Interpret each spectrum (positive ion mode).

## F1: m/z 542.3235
(60.081,8) "C3H10N+" | (71.073,3) | (86.096,36) "C5H12N+" | (98.984,3) | (104.107,3) | (125.000,24) "C2H6O4P+" | (184.073,100) "C5H15NO4P+" | (542.326,3) "precursor"
-> Level 3: LPC 20:5 | C28H48NO7P | [M+H]+. RT 412 s.

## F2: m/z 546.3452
(67.054,11) "C5H7+" | (69.070,15) "C5H9+" | (81.070,33) "C6H9+" | (83.085,12) "C6H11+" | (93.070,24) "C7H9+" | (95.085,28) "C7H11+" | (105.070,23) "C8H9+" | (107.085,29) "C8H11+" | (109.101,16) "C8H13+" | (119.085,18) "C9H11+" | (121.101,17) "C9H13+" | (123.117,26) "C9H15+" | (131.086,12) "C10H11+" | (133.101,23) "C10H13+" | (145.101,20) "C11H13+" | (147.116,21) "C11H15+" | (157.101,19) "C12H13+" | (159.116,21) "C12H15+" | (161.132,20) "C12H17+" | (171.117,13) "C13H15+" | (184.073,14) "C9H12O4+•" | (185.077,10) | (185.132,13) "C14H17+" | (186.077,9) | (187.148,10) "C14H19+" | (213.164,20) "C16H21+" | (227.179,12) "C17H23+" | (253.195,22) "C19H25+" | (377.319,36) | (395.330,72) | (413.341,48) | (448.377,15) "C28H50NO3+" | (466.387,11) "C28H52NO4+" | (475.287,100) "C28H43O4S+" | (493.298,37) "C28H45O5S+" | (546.343,11) "precursor"
-> Ion C28H52NO7S+, likely [M+NH4]+ of C28H48O7S; structure open. Confidence 0.97. RT 414 s.

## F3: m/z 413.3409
(55.054,13) "C4H7+" | (57.070,9) "C4H9+" | (67.054,11) "C5H7+" | (69.070,17) "C5H9+" | (79.054,13) "C6H7+" | (81.070,28) "C6H9+" | (83.085,12) "C6H11+" | (93.070,20) "C7H9+" | (95.085,24) "C7H11+" | (105.070,22) "C8H9+" | (107.085,28) "C8H11+" | (109.101,14) "C8H13+" | (119.086,23) "C9H11+" | (121.101,9) "C9H13+" | (123.117,20) "C9H15+" | (131.085,11) "C10H11+" | (133.101,13) "C10H13+" | (135.117,8) "C10H15+" | (141.127,11) "C9H17O+" | (143.085,12) "C11H11+" | (145.101,30) "C11H13+" | (147.117,18) "C11H15+" | (157.101,13) "C12H13+" | (159.117,29) "C12H15+" | (161.133,9) "C12H17+" | (171.117,15) "C13H15+" | (173.133,11) "C13H17+" | (185.133,9) "C14H17+" | (199.149,8) "C15H19+" | (201.164,8) "C15H21+" | (213.164,14) "C16H21+" | (253.194,13) "C19H25+" | (255.210,11) "C19H27+" | (377.319,19) "C28H41+" | (395.330,100) "C28H43O+" | (413.342,55) "precursor"
-> Composition C28H45O2+; not identified further. Confidence 0.99. RT 414 s.

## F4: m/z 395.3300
(55.054,7) "C4H7+" | (67.054,7) "C5H7+" | (69.070,12) "C5H9+" | (79.054,7) "C6H7+" | (81.070,17) "C6H9+" | (83.085,11) "C6H11+" | (93.070,10) "C7H9+" | (95.085,18) "C7H11+" | (105.070,14) "C8H9+" | (107.085,18) "C8H11+" | (109.101,8) "C8H13+" | (119.086,11) "C9H11+" | (121.101,11) "C9H13+" | (123.117,11) "C9H15+" | (131.086,9) "C10H11+" | (133.101,8) "C10H13+" | (135.116,6) "C10H15+" | (143.085,7) "C11H11+" | (145.101,15) "C11H13+" | (147.116,7) "C11H15+" | (157.101,6) "C12H13+" | (159.116,15) "C12H15+" | (161.133,5) "C12H17+" | (171.117,10) "C13H15+" | (173.132,9) "C13H17+" | (199.148,8) "C15H19+" | (211.147,5) "C16H19+" | (213.164,11) "C16H21+" | (215.179,6) "C16H23+" | (227.179,6) "C17H23+" | (239.179,5) "C18H23+" | (253.194,11) "C19H25+" | (255.211,6) "C19H27+" | (269.226,6) "C20H29+" | (377.320,31) "C28H41+" | (395.330,100) "precursor"
-> Composition C28H43O+; not identified further. Class: Steroids and steroid derivatives. Confidence 1.00. RT 415 s.

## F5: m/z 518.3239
(60.081,8) "C3H10N+" | (71.073,3) | (86.096,36) "C5H12N+" | (98.984,2) | (104.107,3) | (125.000,25) "C2H6O4P+" | (184.073,100) "C5H15NO4P+" | (518.323,3) "precursor"
-> Fragments are those of a lysophosphatidylcholine. Mass fits LPC 18:3, C26H48NO7P, as [M+H]+. RT 415 s.

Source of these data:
Source: Mus musculus
MS platform: Q Exactive
Study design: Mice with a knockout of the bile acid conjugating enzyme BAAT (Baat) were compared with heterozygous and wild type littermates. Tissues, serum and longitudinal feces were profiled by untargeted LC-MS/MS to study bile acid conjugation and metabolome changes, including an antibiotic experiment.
Material: gallbladder
Extract: 70% methanol
Title: BAAT knockout mouse metabolome
MassIVE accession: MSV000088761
